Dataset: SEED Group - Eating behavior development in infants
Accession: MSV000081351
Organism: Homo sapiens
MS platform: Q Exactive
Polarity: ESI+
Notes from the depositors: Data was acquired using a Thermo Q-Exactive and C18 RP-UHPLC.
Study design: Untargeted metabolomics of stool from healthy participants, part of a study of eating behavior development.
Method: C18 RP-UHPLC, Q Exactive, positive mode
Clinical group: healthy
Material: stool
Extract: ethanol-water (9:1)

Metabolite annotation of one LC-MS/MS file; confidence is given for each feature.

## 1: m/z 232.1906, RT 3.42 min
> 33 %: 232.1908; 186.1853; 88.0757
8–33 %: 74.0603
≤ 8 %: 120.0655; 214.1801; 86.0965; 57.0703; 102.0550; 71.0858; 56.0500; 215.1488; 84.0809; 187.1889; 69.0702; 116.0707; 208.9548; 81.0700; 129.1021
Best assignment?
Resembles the [M+H]+ spectrum of a known compound (CCCCCCCCNC(CO)C(=O)O, m/z 218.1751); the precursor differs by +CH2. Formula C12H25NO3, [M+H]+. The link is tentative.
Fragment ions: 232.1908 = C12H26NO3+ precursor | 214.1801 = C12H24NO2+ (H2O lost) | 186.1853 = C11H24NO+ (CH2O2 lost) | 120.0655 = C4H10NO3+ (C8H16 lost) | 116.0707 = C5H10NO2+ (C7H16O lost) | 102.0550 = C4H8NO2+ (C8H18O lost) | 88.0757 = C4H10NO+ (C8H16O2 lost) | 84.0809 = C5H10N+ (C7H16O3 lost) | 74.0603 = C3H8NO+ (C9H18O2 lost) | 71.0858 = C5H11+ (C7H15NO3 lost) | 57.0703 = C4H9+ (C8H17NO3 lost) | 56.0500 = C3H6N+ (C9H20O3 lost)

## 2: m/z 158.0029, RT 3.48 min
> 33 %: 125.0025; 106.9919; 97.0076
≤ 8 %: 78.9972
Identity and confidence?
No confident match or formula.

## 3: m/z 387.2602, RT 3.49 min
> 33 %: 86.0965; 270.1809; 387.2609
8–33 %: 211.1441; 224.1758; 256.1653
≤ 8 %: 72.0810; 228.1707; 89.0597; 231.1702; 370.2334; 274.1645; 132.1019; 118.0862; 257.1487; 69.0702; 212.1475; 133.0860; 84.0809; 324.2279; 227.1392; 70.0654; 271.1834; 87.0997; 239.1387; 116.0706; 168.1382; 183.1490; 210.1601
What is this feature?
Ion C18H35N4O5+, likely [M+H]+ of C18H34N4O5; structure open. Class: Carboxylic acids and derivatives. Estimated probability 0.98.
Fragment ions: 387.2609 = C18H35N4O5+ precursor | 370.2334 = C18H32N3O5+ (NH3 lost) | 274.1645 = C13H24NO5+ (C5H11N3 lost) | 270.1809 = C13H24N3O3+ (C5H11NO2 lost) | 257.1487 = C12H21N2O4+ (C6H14N2O lost) | 256.1653 = C12H22N3O3+ (C6H13NO2 lost) | 231.1702 = C11H23N2O3+ (C7H12N2O2 lost) | 228.1707 = C11H22N3O2+ (C7H13NO3 lost) | 224.1758 = C12H22N3O+ (C6H13NO4 lost) | 211.1441 = C11H19N2O2+ (C7H16N2O3 lost) | 132.1019 = C6H14NO2+ | 118.0862 = C5H12NO2+ | 86.0965 = C5H12N+ | 72.0810 = C4H10N+ | 69.0702 = C5H9+

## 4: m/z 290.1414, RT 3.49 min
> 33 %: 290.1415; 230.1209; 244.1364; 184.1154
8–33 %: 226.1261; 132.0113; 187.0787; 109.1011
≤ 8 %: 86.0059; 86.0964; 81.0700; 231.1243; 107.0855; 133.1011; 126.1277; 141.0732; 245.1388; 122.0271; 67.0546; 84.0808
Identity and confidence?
Ion C13H24NO4S+, likely [M+H]+ of C13H23NO4S; structure open. Class: Carboxylic acids and derivatives. Estimated probability 0.71.
Fragment ions: 290.1415 = C13H24NO4S+ precursor | 244.1364 = C12H22NO2S+ (CH2O2 lost) | 230.1209 = C11H20NO2S+ (C2H4O2 lost) | 226.1261 = C12H20NOS+ (CH2O2 + H2O lost) | 187.0787 = C9H15O2S+ (C4H9NO2 lost) | 184.1154 = C10H18NS+ (C3H6O4 lost) | 132.0113 = C4H6NO2S+ (C9H18O2 lost) | 109.1011 = C8H13+ (C5H11NO4S lost) | 107.0855 = C8H11+ (C5H13NO4S lost) | 86.0964 = C5H12N+ | 86.0059 = C3H4NS+ | 81.0700 = C6H9+

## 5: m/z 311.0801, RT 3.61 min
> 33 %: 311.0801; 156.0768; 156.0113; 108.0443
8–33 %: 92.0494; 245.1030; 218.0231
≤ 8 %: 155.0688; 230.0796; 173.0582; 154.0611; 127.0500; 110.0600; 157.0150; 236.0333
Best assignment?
Putatively Sulfadimethoxine (C12H14N4O4S, [M+H]+): COc1cc(NS(=O)(=O)c2ccc(N)cc2)nc(OC)n1 The isomer Sulfadoxine (COc1ncnc(NS(=O)(=O)c2ccc(N)cc2)c1OC) fits about as well.
Fragment ions: 311.0801 = C12H15N4O4S+ precursor | 245.1030 = C12H13N4O2+ (H2O2S lost) | 218.0231 = C6H8N3O4S+ (C6H7N lost) | 156.0768 = C6H10N3O2+ (C6H5NO2S lost) | 156.0113 = C6H6NO2S+ (C6H9N3O2 lost) | 154.0611 = C6H8N3O2+ (C6H7NO2S lost) | 127.0500 = C5H7N2O2+ (C7H8N2O2S lost) | 110.0600 = C6H8NO+ | 108.0443 = C6H6NO+ | 92.0494 = C6H6N+

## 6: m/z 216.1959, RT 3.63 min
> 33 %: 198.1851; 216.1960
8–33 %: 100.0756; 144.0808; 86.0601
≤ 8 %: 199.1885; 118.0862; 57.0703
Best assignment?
Ion C12H26NO2+, likely [M+H]+ of C12H25NO2; structure open. Estimated probability 0.98.
Fragment ions: 216.1960 = C12H26NO2+ precursor | 198.1851 = C12H24NO+ (H2O lost) | 100.0756 = C5H10NO+ (C7H16O lost) | 86.0601 = C4H8NO+ (C8H18O lost)

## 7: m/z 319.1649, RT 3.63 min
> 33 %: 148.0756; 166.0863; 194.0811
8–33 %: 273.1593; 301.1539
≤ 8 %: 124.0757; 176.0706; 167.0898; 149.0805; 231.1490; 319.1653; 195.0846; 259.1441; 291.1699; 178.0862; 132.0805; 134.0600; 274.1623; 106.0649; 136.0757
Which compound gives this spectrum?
Ion C17H23N2O4+, likely [M+H]+ of C17H22N2O4; structure open. Estimated probability 0.96.
Fragment ions: 319.1653 = C17H23N2O4+ precursor | 301.1539 = C17H21N2O3+ (H2O lost) | 273.1593 = C16H21N2O2+ (CH2O2 lost) | 194.0811 = C10H12NO3+ (C7H11NO lost) | 176.0706 = C10H10NO2+ (C7H13NO2 lost) | 166.0863 = C9H12NO2+ (C8H11NO2 lost) | 148.0756 = C9H10NO+ (C8H13NO3 lost) | 124.0757 = C7H10NO+ (C10H13NO3 lost)

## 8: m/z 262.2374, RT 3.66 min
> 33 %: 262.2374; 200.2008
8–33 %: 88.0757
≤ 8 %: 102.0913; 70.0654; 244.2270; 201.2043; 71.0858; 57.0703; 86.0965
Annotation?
Composition C14H32NO3+; not identified further. Class: Organonitrogen compounds. Estimated probability 1.00.
Fragment ions: 262.2374 = C14H32NO3+ precursor | 244.2270 = C14H30NO2+ (H2O lost) | 200.2008 = C12H26NO+ (C2H6O2 lost) | 102.0913 = C5H12NO+ (C9H20O2 lost) | 88.0757 = C4H10NO+ (C10H22O2 lost) | 70.0654 = C4H8N+ (C10H24O3 lost)

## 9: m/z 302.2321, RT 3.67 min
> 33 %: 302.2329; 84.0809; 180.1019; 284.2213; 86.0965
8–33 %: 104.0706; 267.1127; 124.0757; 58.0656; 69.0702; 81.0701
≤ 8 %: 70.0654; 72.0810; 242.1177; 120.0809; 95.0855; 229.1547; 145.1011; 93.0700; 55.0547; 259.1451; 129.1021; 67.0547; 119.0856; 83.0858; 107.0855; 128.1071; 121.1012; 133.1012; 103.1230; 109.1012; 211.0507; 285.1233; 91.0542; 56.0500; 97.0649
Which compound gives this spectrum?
Tentative composition C16H32NO4+. Estimated probability 0.84.
Fragment ions: 302.2329 = C16H32NO4+ precursor | 284.2213 = C16H30NO3+ (H2O lost) | 145.1011 = C11H13+ (C5H19NO4 lost) | 128.1071 = C7H14NO+ (C9H18O3 lost) | 124.0757 = C7H10NO+ (C9H22O3 lost) | 120.0809 = C8H10N+ (C8H22O4 lost) | 119.0856 = C9H11+ (C7H21NO4 lost) | 109.1012 = C8H13+ (C8H19NO4 lost) | 107.0855 = C8H11+ (C8H21NO4 lost) | 104.0706 = C4H10NO2+ (C12H22O2 lost) | 97.0649 = C6H9O+ | 95.0855 = C7H11+ | 93.0700 = C7H9+ | 91.0542 = C7H7+ | 86.0965 = C5H12N+ | 84.0809 = C5H10N+ | 83.0858 = C6H11+ | 81.0701 = C6H9+ | 72.0810 = C4H10N+ | 70.0654 = C4H8N+ | 69.0702 = C5H9+ | 67.0547 = C5H7+ | 58.0656 = C3H8N+ | 56.0500 = C3H6N+ | 55.0547 = C4H7+

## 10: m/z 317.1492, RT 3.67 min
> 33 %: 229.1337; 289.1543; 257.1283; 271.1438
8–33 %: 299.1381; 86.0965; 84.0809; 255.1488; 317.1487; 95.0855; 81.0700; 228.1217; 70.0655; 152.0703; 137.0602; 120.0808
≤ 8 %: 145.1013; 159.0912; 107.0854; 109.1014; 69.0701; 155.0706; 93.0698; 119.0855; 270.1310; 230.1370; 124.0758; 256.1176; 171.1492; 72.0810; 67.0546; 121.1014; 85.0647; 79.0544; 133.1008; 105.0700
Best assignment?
Composition C17H21N2O4+; not identified further. Estimated probability 0.99.
Fragment ions: 317.1487 = C17H21N2O4+ precursor | 299.1381 = C17H19N2O3+ (H2O lost) | 289.1543 = C16H21N2O3+ (CO lost) | 271.1438 = C16H19N2O2+ (CH2O2 lost) | 257.1283 = C15H17N2O2+ (C2H4O2 lost) | 255.1488 = C16H19N2O+ (CH2O3 lost) | 229.1337 = C14H17N2O+ (C3H4O3 lost) | 159.0912 = C10H11N2+ (C7H10O4 lost) | 155.0706 = C8H11O3+ (C9H10N2O lost) | 152.0703 = C8H10NO2+ (C9H11NO2 lost) | 145.1013 = C11H13+ (C6H8N2O4 lost) | 137.0602 = C8H9O2+ (C9H12N2O2 lost) | 124.0758 = C7H10NO+ (C10H11NO3 lost) | 120.0808 = C8H10N+ (C9H11NO4 lost) | 119.0855 = C9H11+ (C8H10N2O4 lost) | 109.1014 = C8H13+ | 107.0854 = C8H11+ | 105.0700 = C8H9+ | 95.0855 = C7H11+ | 93.0698 = C7H9+ | 86.0965 = C5H12N+ | 85.0647 = C5H9O+ | 84.0809 = C5H10N+ | 81.0700 = C6H9+ | 79.0544 = C6H7+ | 72.0810 = C4H10N+ | 70.0655 = C4H8N+ | 69.0701 = C5H9+ | 67.0546 = C5H7+

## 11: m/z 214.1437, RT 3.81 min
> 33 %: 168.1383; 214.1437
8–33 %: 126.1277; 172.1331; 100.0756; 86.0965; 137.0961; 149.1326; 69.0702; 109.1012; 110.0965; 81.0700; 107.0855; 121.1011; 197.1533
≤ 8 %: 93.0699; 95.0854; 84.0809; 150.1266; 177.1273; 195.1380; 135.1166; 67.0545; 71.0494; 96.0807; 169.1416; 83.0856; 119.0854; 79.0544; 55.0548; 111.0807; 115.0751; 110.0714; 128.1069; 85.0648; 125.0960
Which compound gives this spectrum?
Ion C11H20NO3+, likely [M+H]+ of C11H19NO3; structure open. Estimated probability 0.94.
Fragment ions: 214.1437 = C11H20NO3+ precursor | 172.1331 = C9H18NO2+ (C2H2O lost) | 168.1383 = C10H18NO+ (CH2O2 lost) | 137.0961 = C9H13O+ (C2H7NO2 lost) | 135.1166 = C10H15+ (CH5NO3 lost) | 126.1277 = C8H16N+ (C3H4O3 lost) | 110.0965 = C7H12N+ (C4H8O3 lost) | 109.1012 = C8H13+ (C3H7NO3 lost) | 107.0855 = C8H11+ (C3H9NO3 lost) | 100.0756 = C5H10NO+ (C6H10O2 lost) | 96.0807 = C6H10N+ (C5H10O3 lost) | 95.0854 = C7H11+ (C4H9NO3 lost) | 93.0699 = C7H9+ (C4H11NO3 lost) | 86.0965 = C5H12N+ (C6H8O3 lost) | 84.0809 = C5H10N+ (C6H10O3 lost) | 81.0700 = C6H9+ (C5H11NO3 lost) | 71.0494 = C4H7O+ (C7H13NO2 lost) | 69.0702 = C5H9+ (C6H11NO3 lost) | 67.0545 = C5H7+ (C6H13NO3 lost)

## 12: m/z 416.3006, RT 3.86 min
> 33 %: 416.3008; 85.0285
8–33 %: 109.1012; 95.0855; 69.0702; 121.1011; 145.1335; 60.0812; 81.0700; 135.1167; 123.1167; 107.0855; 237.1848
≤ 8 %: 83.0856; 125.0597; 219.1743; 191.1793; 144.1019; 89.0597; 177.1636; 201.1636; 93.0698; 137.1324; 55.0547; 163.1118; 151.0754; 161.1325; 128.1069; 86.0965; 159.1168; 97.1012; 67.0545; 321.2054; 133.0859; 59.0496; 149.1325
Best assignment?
acylcarnitine; CAR 15:1;O2; C22H41NO6; [M+H]+. The places of the oxygens and of any double bond are not determined.
Fragment ions: 416.3008 = C22H42NO6+ precursor | 321.2054 = C19H29O4+ (C3H13NO2 lost) | 237.1848 = C15H25O2+ (C7H17NO4 lost) | 219.1743 = C15H23O+ (C7H19NO5 lost) | 201.1636 = C15H21+ | 191.1793 = C14H23+ | 177.1636 = C13H21+ | 163.1118 = C11H15O+ | 161.1325 = C12H17+ | 159.1168 = C12H15+ | 151.0754 = C9H11O2+ | 149.1325 = C11H17+ | 144.1019 = C7H14NO2+ | 137.1324 = C10H17+ | 135.1167 = C10H15+ | 128.1069 = C7H14NO+ | 125.0597 = C7H9O2+ | 123.1167 = C9H15+ | 109.1012 = C8H13+ | 107.0855 = C8H11+ | 97.1012 = C7H13+ | 95.0855 = C7H11+ | 93.0698 = C7H9+ | 86.0965 = C5H12N+ | 85.0285 = C4H5O2+ | 83.0856 = C6H11+ | 81.0700 = C6H9+ | 69.0702 = C5H9+ | 67.0545 = C5H7+ | 60.0812 = C3H10N+ | 59.0496 = C3H7O+ | 55.0547 = C4H7+

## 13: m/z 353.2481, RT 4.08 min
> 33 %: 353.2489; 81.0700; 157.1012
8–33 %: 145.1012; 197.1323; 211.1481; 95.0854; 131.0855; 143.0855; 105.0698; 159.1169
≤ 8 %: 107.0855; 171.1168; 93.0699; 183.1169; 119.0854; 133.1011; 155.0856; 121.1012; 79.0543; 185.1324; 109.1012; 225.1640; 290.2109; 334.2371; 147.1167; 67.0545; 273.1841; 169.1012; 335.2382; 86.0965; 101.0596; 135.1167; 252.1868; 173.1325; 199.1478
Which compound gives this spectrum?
Tentative composition C24H33O2+. Estimated probability 0.81.
Fragment ions: 353.2489 = C24H33O2+ precursor | 335.2382 = C24H31O+ (H2O lost) | 273.1841 = C18H25O2+ (C6H8 lost) | 225.1640 = C17H21+ (C7H12O2 lost) | 211.1481 = C16H19+ (C8H14O2 lost) | 199.1478 = C15H19+ (C9H14O2 lost) | 197.1323 = C15H17+ (C9H16O2 lost) | 185.1324 = C14H17+ (C10H16O2 lost) | 183.1169 = C14H15+ (C10H18O2 lost) | 173.1325 = C13H17+ (C11H16O2 lost) | 171.1168 = C13H15+ (C11H18O2 lost) | 169.1012 = C13H13+ (C11H20O2 lost) | 159.1169 = C12H15+ (C12H18O2 lost) | 157.1012 = C12H13+ (C12H20O2 lost) | 155.0856 = C12H11+ (C12H22O2 lost) | 147.1167 = C11H15+ | 145.1012 = C11H13+ | 143.0855 = C11H11+ | 135.1167 = C10H15+ | 131.0855 = C10H11+ | 119.0854 = C9H11+ | 109.1012 = C8H13+ | 107.0855 = C8H11+ | 105.0698 = C8H9+ | 101.0596 = C5H9O2+ | 95.0854 = C7H11+ | 93.0699 = C7H9+ | 81.0700 = C6H9+ | 79.0543 = C6H7+ | 67.0545 = C5H7+

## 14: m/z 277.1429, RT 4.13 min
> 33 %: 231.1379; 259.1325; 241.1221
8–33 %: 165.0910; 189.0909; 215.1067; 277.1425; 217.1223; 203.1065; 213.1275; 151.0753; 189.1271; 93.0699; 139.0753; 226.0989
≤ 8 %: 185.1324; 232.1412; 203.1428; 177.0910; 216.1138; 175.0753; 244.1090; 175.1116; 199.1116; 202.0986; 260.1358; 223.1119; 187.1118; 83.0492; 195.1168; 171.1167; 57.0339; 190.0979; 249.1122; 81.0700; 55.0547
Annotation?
Ion C16H21O4+, likely [M+H]+ of C16H20O4; structure open. Estimated probability 0.85.
Fragment ions: 277.1425 = C16H21O4+ precursor | 259.1325 = C16H19O3+ (H2O lost) | 241.1221 = C16H17O2+ (2 H2O lost) | 231.1379 = C15H19O2+ (CH2O2 lost) | 223.1119 = C16H15O+ (3 H2O lost) | 217.1223 = C14H17O2+ (C2H4O2 lost) | 215.1067 = C14H15O2+ (C2H6O2 lost) | 213.1275 = C15H17O+ (CH2O2 + H2O lost) | 203.1428 = C14H19O+ (C2H2O3 lost) | 203.1065 = C13H15O2+ (C3H6O2 lost) | 199.1116 = C14H15O+ (C2H6O3 lost) | 195.1168 = C15H15+ (CH6O4 lost) | 189.1271 = C13H17O+ (C3H4O3 lost) | 189.0909 = C12H13O2+ (C4H8O2 lost) | 187.1118 = C13H15O+ (C3H6O3 lost) | 185.1324 = C14H17+ (C2H4O4 lost) | 177.0910 = C11H13O2+ (C5H8O2 lost) | 175.1116 = C12H15O+ (C4H6O3 lost) | 175.0753 = C11H11O2+ (C5H10O2 lost) | 171.1167 = C13H15+ (C3H6O4 lost) | 165.0910 = C10H13O2+ (C6H8O2 lost) | 151.0753 = C9H11O2+ (C7H10O2 lost) | 139.0753 = C8H11O2+ (C8H10O2 lost) | 93.0699 = C7H9+ (C9H12O4 lost) | 83.0492 = C5H7O+ (C11H14O3 lost) | 57.0339 = C3H5O+
Ranked candidates: 0.21 CC1=C(C)C(=O)C(CCC2(C)CCC(=O)O2)=C(C)C1=O as [M+H]+ | 0.16 CC(=CCC1=C(C)C(=O)C(C)=C(C)C1=O)CCC(=O)O as [M+H]+ | 0.07 Tocopheronic acid, CC1=C(C)C(=O)C(CCC(C)(O)CCC(=O)O)=C(C)C1=O as [M+H-H2O]+ | 0.56 not listed

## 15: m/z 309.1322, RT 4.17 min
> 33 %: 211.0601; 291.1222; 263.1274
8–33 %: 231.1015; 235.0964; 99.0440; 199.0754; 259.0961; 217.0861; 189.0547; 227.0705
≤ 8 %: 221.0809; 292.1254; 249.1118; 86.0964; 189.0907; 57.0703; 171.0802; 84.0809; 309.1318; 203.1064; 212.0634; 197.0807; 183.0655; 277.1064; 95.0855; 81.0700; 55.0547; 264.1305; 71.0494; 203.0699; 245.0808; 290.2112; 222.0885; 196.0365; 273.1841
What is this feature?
Tentative composition C16H21O6+. Estimated probability 0.63.
Fragment ions: 309.1318 = C16H21O6+ precursor | 291.1222 = C16H19O5+ (H2O lost) | 277.1064 = C15H17O5+ (CH4O lost) | 263.1274 = C15H19O4+ (CH2O2 lost) | 259.0961 = C15H15O4+ (CH6O2 lost) | 249.1118 = C14H17O4+ (C2H4O2 lost) | 235.0964 = C13H15O4+ (C3H6O2 lost) | 231.1015 = C14H15O3+ (C2H6O3 lost) | 227.0705 = C14H11O3+ (C2H10O3 lost) | 221.0809 = C12H13O4+ (C4H8O2 lost) | 217.0861 = C13H13O3+ (C3H8O3 lost) | 211.0601 = C10H11O5+ (C6H10O lost) | 203.1064 = C13H15O2+ (C3H6O4 lost) | 199.0754 = C13H11O2+ (C3H10O4 lost) | 197.0807 = C10H13O4+ (C6H8O2 lost) | 189.0907 = C12H13O2+ (C4H8O4 lost) | 189.0547 = C11H9O3+ (C5H12O3 lost) | 183.0655 = C9H11O4+ (C7H10O2 lost) | 171.0802 = C12H11O+ (C4H10O5 lost) | 99.0440 = C5H7O2+ | 95.0855 = C7H11+ | 57.0703 = C4H9+

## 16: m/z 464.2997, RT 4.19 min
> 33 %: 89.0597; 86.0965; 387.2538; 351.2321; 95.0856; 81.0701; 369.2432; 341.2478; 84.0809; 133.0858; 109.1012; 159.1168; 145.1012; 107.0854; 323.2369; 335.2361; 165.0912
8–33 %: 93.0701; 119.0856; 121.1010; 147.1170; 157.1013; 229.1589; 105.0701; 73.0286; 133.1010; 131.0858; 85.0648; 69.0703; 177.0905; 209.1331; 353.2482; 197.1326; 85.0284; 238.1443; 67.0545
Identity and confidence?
Unassigned.

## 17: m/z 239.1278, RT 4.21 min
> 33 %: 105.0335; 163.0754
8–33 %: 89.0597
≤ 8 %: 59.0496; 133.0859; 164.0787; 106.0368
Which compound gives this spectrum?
Ion C13H19O4+, likely [M+H]+ of C13H18O4; structure open. Estimated probability 0.98.
Fragment ions: 163.0754 = C10H11O2+ (C3H8O2 lost) | 105.0335 = C7H5O+ (C6H14O3 lost) | 89.0597 = C4H9O2+ (C9H10O2 lost) | 59.0496 = C3H7O+ (C10H12O3 lost)
Ranked candidates for C13H18O4 [M+H]+: 0.14 2-[2-(2-methoxyethoxy)ethoxy]-1-phenylethanone, COCCOCCOCC(=O)c1ccccc1 | 0.09 1-(2-hydroxypropoxy)propan-2-yl benzoate, CC(O)COCC(C)OC(=O)c1ccccc1 | 0.77 not listed

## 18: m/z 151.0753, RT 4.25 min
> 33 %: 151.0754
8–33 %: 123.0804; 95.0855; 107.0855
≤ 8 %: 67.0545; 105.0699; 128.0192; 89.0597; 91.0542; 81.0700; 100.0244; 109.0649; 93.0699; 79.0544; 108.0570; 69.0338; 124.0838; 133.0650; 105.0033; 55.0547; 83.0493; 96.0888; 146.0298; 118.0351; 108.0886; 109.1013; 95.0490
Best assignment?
Composition C9H11O2+; not identified further. Estimated probability 1.00.
Fragment ions: 151.0754 = C9H11O2+ precursor | 123.0804 = C8H11O+ (CO lost) | 109.0649 = C7H9O+ (C2H2O lost) | 107.0855 = C8H11+ (CO2 lost) | 105.0699 = C8H9+ (CH2O2 lost) | 95.0855 = C7H11+ (C2O2 lost) | 93.0699 = C7H9+ (C2H2O2 lost) | 91.0542 = C7H7+ (C2H4O2 lost) | 81.0700 = C6H9+ (C3H2O2 lost) | 79.0544 = C6H7+ (C3H4O2 lost) | 69.0338 = C4H5O+ (C5H6O lost) | 67.0545 = C5H7+ (C4H4O2 lost)
